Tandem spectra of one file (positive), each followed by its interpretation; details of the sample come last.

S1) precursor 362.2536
> 50 %:
97.0648 [C6H9O+] 99.0439 [C5H7O2+] 101.0591 [C5H9O2+] 115.0750 [C6H11O2+]
15–50 %:
50.9056 83.0050
Call: Composition C18H36NO6+; not identified further. RT = 27.0 min Collision energy 30.

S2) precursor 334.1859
> 50 %:
97.0646 [C6H9O+] 101.0596 [C5H9O2+] 113.0601 [C6H9O2+] 131.0701 [C6H11O3+]
15–50 %:
55.0541 [C4H7+] 58.9258 88.1124 115.0745 [C6H11O2+] 141.0893
Call: Composition C15H28NO7+; not identified further. RT = 27.0 min Collision energy 30.

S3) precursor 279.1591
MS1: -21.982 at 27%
> 50 %:
149.0229 [C8H5O3+ (loss of C8H18O)]
4–15 %:
125.9001 201.8546 215.8929 272.8013 275.2915
Call: Composition C16H23O4+; not identified further. Class: Benzene and substituted derivatives. RT = 27.1 min Collision energy 30.
Candidates for C16H22O4 [M+H]+, with the chance of each: Dibutyl phthalate, CCCCOC(=O)c1ccccc1C(=O)OCCCC 0.15 | Diisobutyl phthalate, CC(C)COC(=O)c1ccccc1C(=O)OCC(C)C 0.06 | Octyl hydrogen phthalate, CCCCCCCCOC(=O)c1ccccc1C(=O)O 0.05 | other 0.74

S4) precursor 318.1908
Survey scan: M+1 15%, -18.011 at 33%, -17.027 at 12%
> 50 %:
97.0646 [C6H9O+] 99.0438 [C5H7O2+] 115.0751 [C6H11O2+]
15–50 %:
95.0851 [C7H11+] 101.0595 [C5H9O2+] 111.0801 [C7H11O+] 113.0595 [C6H9O2+] 123.0803 [C8H11O+ (loss of C7H17NO5)] 137.0958 [C9H13O+ (loss of C6H15NO5)] 157.0858 [C8H13O3+ (loss of C7H15NO3)]
4–15 %:
55.0542 [C4H7+] 57.0335 [C3H5O+] 59.0490 [C3H7O+] 69.0699 [C5H9+] 74.0962 88.1121 95.0491 [C6H7O+] 99.0802 [C6H11O+] 109.0645 [C7H9O+] 109.1008 [C8H13+] 111.0437 [C6H7O2+] 121.1010 [C9H13+ (loss of C6H15NO6)] 125.0959 [C8H13O+ (loss of C7H15NO5)] 141.0911 [C8H13O2+ (loss of C7H15NO4)] 165.0902 [C10H13O2+ (loss of C5H15NO4)] 167.1073 [C10H15O2+ (loss of C5H13NO4)] 169.0852 [C9H13O3+ (loss of C6H15NO3)] 225.1123 [C12H17O4+ (loss of C3H11NO2)]
Call: Composition C15H28NO6+; not identified further. RT = 27.1 min Collision energy 30.

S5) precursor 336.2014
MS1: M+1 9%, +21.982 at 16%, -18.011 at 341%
> 50 %:
57.9010 97.0646 [C6H9O+] 101.0598 [C5H9O2+] 114.0120 115.0755 [C6H11O2+] 123.0803 [C8H11O+] 208.7741 310.0412
Call: Composition C15H30NO7+; not identified further. RT = 27.1 min Collision energy 30.
Candidates for C15H26O7 [M+NH4]+, with the chance of each: CC1(C)OCC(COCC(=O)COCC2COC(C)(C)O2)O1 0.04 | COC1CC(OC2CCC(O)C(C)O2)C(OC(C)=O)C(C)O1 0.04 | CC1(C)OCC(C2OC(C)(C)OC2C2OC(C)(C)OC2O)O1 0.04 | 1,3-bis[(2,2-dimethyl-1,3-dioxan-5-yl)oxy]propan-2-one, CC1(C)OCC(OCC(=O)COC2COC(C)(C)OC2)CO1 0.04 | other 0.84

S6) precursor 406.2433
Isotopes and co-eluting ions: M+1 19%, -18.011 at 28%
> 50 %:
88.1119 97.0646 [C6H9O+] 99.0438 [C5H7O2+]
15–50 %:
59.0602 74.0965 95.0855 [C7H11+] 101.0593 [C5H9O2+] 102.1274 109.0650 [C7H9O+] 111.0806 [C7H11O+] 113.0595 [C6H9O2+] 115.0749 [C6H11O2+] 121.1012 [C9H13+] 123.0804 [C8H11O+] 169.0855 [C9H13O3+]
4–15 %:
55.0542 [C4H7+] 57.0336 [C3H5O+] 60.0807 71.0492 [C4H7O+] 99.0804 [C6H11O+] 109.1012 [C8H13+] 125.0600 [C7H9O2+] 127.0755 [C7H11O2+] 131.0708 [C6H11O3+] 137.0960 [C9H13O+] 141.0909 [C8H13O2+] 157.0861 [C8H13O3+] 167.1070 [C10H15O2+]
Call: Best ion formula, uncertain: C19H36NO8+. RT = 27.1 min Collision energy 30.

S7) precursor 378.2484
> 50 %:
97.0649 [C6H9O+] 99.0442 [C5H7O2+] 113.0595 [C6H9O2+] 115.0756 [C6H11O2+]
15–50 %:
55.0804 57.0332 [C3H5O+] 88.1124 123.0808 [C8H11O+] 129.9169 131.0701 [C6H11O3+]
Call: Composition C18H36NO7+; not identified further. RT = 27.2 min Collision energy 30.

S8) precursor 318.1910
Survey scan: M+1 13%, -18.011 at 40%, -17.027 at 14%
> 50 %:
97.0646 [C6H9O+] 99.0438 [C5H7O2+] 101.0594 [C5H9O2+] 115.0750 [C6H11O2+]
15–50 %:
95.0853 [C7H11+] 111.0803 [C7H11O+] 113.0594 [C6H9O2+] 123.0803 [C8H11O+ (loss of C7H17NO5)] 137.0959 [C9H13O+ (loss of C6H15NO5)] 157.0858 [C8H13O3+ (loss of C7H15NO3)]
4–15 %:
55.0542 [C4H7+] 59.0491 [C3H7O+] 69.0698 [C5H9+] 74.0965 83.0855 [C6H11+] 88.1120 99.0802 [C6H11O+] 109.0646 [C7H9O+] 109.1007 [C8H13+] 111.0440 [C6H7O2+] 121.1011 [C9H13+ (loss of C6H15NO6)] 125.0592 [C7H9O2+ (loss of C8H19NO4)] 127.0751 [C7H11O2+ (loss of C8H17NO4)] 141.0905 [C8H13O2+ (loss of C7H15NO4)] 165.0909 [C10H13O2+ (loss of C5H15NO4)] 167.1070 [C10H15O2+ (loss of C5H13NO4)] 169.0859 [C9H13O3+ (loss of C6H15NO3)] 318.1915 [C15H28NO6+ precursor]
Call: C15H28NO6+; most likely C15H24O6 as [M+NH4]+. No structure assigned. RT = 27.2 min Collision energy 30.

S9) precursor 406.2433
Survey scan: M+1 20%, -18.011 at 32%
> 50 %:
88.1120 97.0645 [C6H9O+]
15–50 %:
59.0603 60.0808 74.0963 95.0854 [C7H11+] 99.0439 [C5H7O2+] 101.0596 [C5H9O2+] 102.1274 109.0646 [C7H9O+] 111.0802 [C7H11O+] 113.0597 [C6H9O2+] 115.0751 [C6H11O2+] 121.1011 [C9H13+] 123.0802 [C8H11O+] 169.0856 [C9H13O3+]
4–15 %:
55.0541 [C4H7+] 57.0335 [C3H5O+] 71.0492 [C4H7O+] 73.0648 [C4H9O+] 99.0804 [C6H11O+] 109.1012 [C8H13+] 125.0600 [C7H9O2+] 127.0750 [C7H11O2+] 137.0961 [C9H13O+] 141.0912 [C8H13O2+] 157.0863 [C8H13O3+] 406.2383 [C19H36NO8+ precursor]
Call: Best ion formula, uncertain: C19H36NO8+. RT = 27.2 min Collision energy 30.

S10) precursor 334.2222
> 50 %:
97.0647 [C6H9O+] 101.0595 [C5H9O2+] 113.0596 [C6H9O2+]
15–50 %:
57.0336 [C3H5O+] 99.0437 [C5H7O2+] 111.0803 [C7H11O+] 127.0753 [C7H11O2+] 131.0702 [C6H11O3+] 213.1133 307.9054
Call: Composition C16H32NO6+; not identified further. RT = 27.2 min Collision energy 30.

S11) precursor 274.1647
> 50 %:
111.0798 [C7H11O+ (loss of C6H13NO4)] 113.0596 [C6H9O2+ (loss of C7H15NO3)] 193.1231 211.1318 [C12H19O3+ (loss of CH5NO2)] 221.1175 [C13H17O3+ (loss of 2 H2O + NH3)] 239.1270 [C13H19O4+ (loss of H2O + NH3)]
Call: C13H24NO5+; most likely C13H20O5 as [M+NH4]+. No structure assigned. RT = 27.2 min Collision energy 30.
Candidates for C13H20O5 [M+NH4]+, with the chance of each: CC1CC(C)(C2OC(=O)C(C)C(O)C2C)OC1=O 0.19 | CC(=O)C1(C)CC2(O)CC(C)(C(C)=O)OC2(C)O1 0.08 | other 0.73

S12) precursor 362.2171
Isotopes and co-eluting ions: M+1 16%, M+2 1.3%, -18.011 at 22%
> 50 %:
97.0646 [C6H9O+] 99.0438 [C5H7O2+] 113.0593 [C6H9O2+]
15–50 %:
55.0541 [C4H7+] 57.0333 [C3H5O+] 69.0698 [C5H9+] 71.0493 [C4H7O+] 74.0962 85.0648 [C5H9O+] 88.1117 101.0595 [C5H9O2+] 104.9920 111.0802 [C7H11O+] 115.0751 [C6H11O2+] 123.0802 [C8H11O+] 131.0703 [C6H11O3+] 157.0864 [C8H13O3+]
4–15 %:
59.0491 [C3H7O+] 59.0603 60.0807 73.0647 [C4H9O+] 95.0490 [C6H7O+] 95.0856 [C7H11+] 99.0804 [C6H11O+] 109.0646 [C7H9O+] 109.1011 [C8H13+] 169.0861 [C9H13O3+ (loss of C8H19NO4)] 362.2149 [C17H32NO7+ precursor]
Call: Composition C17H32NO7+; not identified further. RT = 27.3 min Collision energy 30.

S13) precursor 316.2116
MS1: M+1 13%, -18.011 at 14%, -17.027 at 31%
> 50 %:
62.0597 [C2H8NO+] 102.0909 [C5H12NO+] 111.0443 [C6H7O2+] 218.0000 316.2127 [C16H30NO5+ precursor]
Call: Composition C16H30NO5+; not identified further. RT = 27.3 min Collision energy 30.
Candidates for C16H29NO5 [M+H]+, with the chance of each: COC(=O)CCC(=O)OCCN1C(C)(C)CC(O)CC1(C)C 0.09 | CC(=O)OCC1COC2(CC(C)(C)N(CCO)C(C)(C)C2)O1 0.05 | other 0.86

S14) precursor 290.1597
> 50 %:
169.0863 [C9H13O3+ (loss of C4H11NO3)]
15–50 %:
138.8453 167.1062 [C10H15O2+ (loss of C3H9NO4)] 173.0860 227.1263
Call: Composition C13H24NO6+; not identified further. RT = 27.3 min Collision energy 30.
Candidates for C13H23NO6 [M+H]+, with the chance of each: diethyl 2-[(2S)-4-methyl-1-nitropentan-2-yl]propanedioate, CCOC(=O)C(C(=O)OCC)C(CC(C)C)C[N+](=O)[O-] 0.26 | other 0.74

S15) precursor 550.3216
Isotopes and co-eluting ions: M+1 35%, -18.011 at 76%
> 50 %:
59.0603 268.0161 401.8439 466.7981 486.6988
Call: No annotation. RT = 27.3 min Collision energy 30.

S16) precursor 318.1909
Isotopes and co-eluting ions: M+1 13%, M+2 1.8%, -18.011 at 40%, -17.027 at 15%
> 50 %:
97.0646 [C6H9O+] 99.0438 [C5H7O2+]
15–50 %:
95.0852 [C7H11+] 101.0596 [C5H9O2+] 109.0645 [C7H9O+] 111.0801 [C7H11O+] 113.0594 [C6H9O2+] 115.0750 [C6H11O2+] 123.0802 [C8H11O+ (loss of C7H17NO5)] 137.0959 [C9H13O+ (loss of C6H15NO5)] 157.0856 [C8H13O3+ (loss of C7H15NO3)]
4–15 %:
55.0541 [C4H7+] 57.0336 [C3H5O+] 59.0490 [C3H7O+] 69.0698 [C5H9+] 74.0963 95.0490 [C6H7O+] 99.0802 [C6H11O+] 109.1008 [C8H13+] 111.0439 [C6H7O2+] 121.1009 [C9H13+ (loss of C6H15NO6)] 127.0753 [C7H11O2+ (loss of C8H17NO4)] 139.0757 [C8H11O2+ (loss of C7H17NO4)] 141.0911 [C8H13O2+ (loss of C7H15NO4)] 155.1066 [C9H15O2+ (loss of C6H13NO4)] 169.0856 [C9H13O3+ (loss of C6H15NO3)] 225.1121 [C12H17O4+ (loss of C3H11NO2)] 318.1931 [C15H28NO6+ precursor]
Call: Composition C15H28NO6+; not identified further. RT = 27.3 min Collision energy 30.

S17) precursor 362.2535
> 50 %:
97.0646 [C6H9O+] 99.0441 [C5H7O2+] 101.0598 [C5H9O2+] 104.9924 113.0594 [C6H9O2+]
15–50 %:
123.0800 [C8H11O+] 300.3317
Call: Composition C18H36NO6+; not identified further. RT = 27.3 min Collision energy 30.

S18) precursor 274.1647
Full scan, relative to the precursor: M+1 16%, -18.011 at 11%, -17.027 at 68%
> 50 %:
101.0601 [C5H9O2+ (loss of C8H15NO3)] 113.0599 [C6H9O2+ (loss of C7H15NO3)] 193.1229 [C12H17O2+ (loss of CH7NO3)] 211.1329 [C12H19O3+ (loss of CH5NO2)] 221.1151 239.1275 [C13H19O4+ (loss of H2O + NH3)]
15–50 %:
101.9959 111.0805 [C7H11O+ (loss of C6H13NO4)] 257.1381 [C13H21O5+ (loss of NH3)]
Call: C13H24NO5+; most likely C13H20O5 as [M+NH4]+. No structure assigned. RT = 27.3 min Collision energy 30.
Candidates for C13H20O5 [M+NH4]+, with the chance of each: CC1CC(C)(C2OC(=O)C(C)C(O)C2C)OC1=O 0.20 | CC(=O)C1(C)CC2(O)CC(C)(C(C)=O)OC2(C)O1 0.08 | other 0.72

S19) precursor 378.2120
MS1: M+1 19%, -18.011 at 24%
> 50 %:
97.0646 [C6H9O+] 99.0438 [C5H7O2+]
15–50 %:
55.0542 [C4H7+] 57.0335 [C3H5O+] 59.0491 [C3H7O+] 59.0602 71.0490 [C4H7O+] 73.0647 [C4H9O+] 74.0963 85.0646 [C5H9O+] 88.1119 95.0853 [C7H11+] 101.0595 [C5H9O2+] 111.0802 [C7H11O+] 113.0595 [C6H9O2+] 115.0752 [C6H11O2+] 123.0801 [C8H11O+] 131.0703 [C6H11O3+] 141.0911 [C8H13O2+] 142.0988
4–15 %:
55.0179 [C3H3O+] 69.0698 [C5H9+] 83.0491 [C5H7O+] 87.0440 [C4H7O2+] 95.0488 [C6H7O+] 99.0802 [C6H11O+] 121.1013 [C9H13+] 125.0593 [C7H9O2+]
Call: Composition C17H32NO8+; not identified further. RT = 27.4 min Collision energy 30.

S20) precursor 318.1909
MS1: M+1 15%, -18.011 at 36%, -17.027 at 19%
> 50 %:
97.0646 [C6H9O+] 99.0438 [C5H7O2+] 113.0595 [C6H9O2+]
15–50 %:
74.0963 95.0853 [C7H11+] 101.0594 [C5H9O2+] 109.0646 [C7H9O+] 115.0751 [C6H11O2+] 123.0801 [C8H11O+ (loss of C7H17NO5)] 137.0959 [C9H13O+ (loss of C6H15NO5)] 157.0858 [C8H13O3+ (loss of C7H15NO3)]
4–15 %:
55.0542 [C4H7+] 57.0334 [C3H5O+] 59.0492 [C3H7O+] 69.0698 [C5H9+] 95.0491 [C6H7O+] 109.1007 [C8H13+] 111.0437 [C6H7O2+] 111.0801 [C7H11O+] 121.1014 [C9H13+ (loss of C6H15NO6)] 125.0593 [C7H9O2+ (loss of C8H19NO4)] 125.0962 [C8H13O+ (loss of C7H15NO5)] 127.0753 [C7H11O2+ (loss of C8H17NO4)] 141.0911 [C8H13O2+ (loss of C7H15NO4)] 169.0858 [C9H13O3+ (loss of C6H15NO3)] 179.1063 225.1125 [C12H17O4+ (loss of C3H11NO2)] 318.1912 [C15H28NO6+ precursor]
Call: Composition C15H28NO6+; not identified further. RT = 27.4 min Collision energy 30.

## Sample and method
Species: Caenorhabditis elegans
Mass spectrometer: Thermo Orbitrap ID-X Tribrid
Study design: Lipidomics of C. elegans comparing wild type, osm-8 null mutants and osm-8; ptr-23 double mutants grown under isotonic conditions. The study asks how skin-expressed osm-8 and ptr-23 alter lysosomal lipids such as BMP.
Run details: medium: NGM plates with OP50, 51 mM NaCl; material: whole worms (day 1 adults); method: positive mode lipidomics, C18; time: day 1 adult; genotype: osm-8(dr170) mutant
Title: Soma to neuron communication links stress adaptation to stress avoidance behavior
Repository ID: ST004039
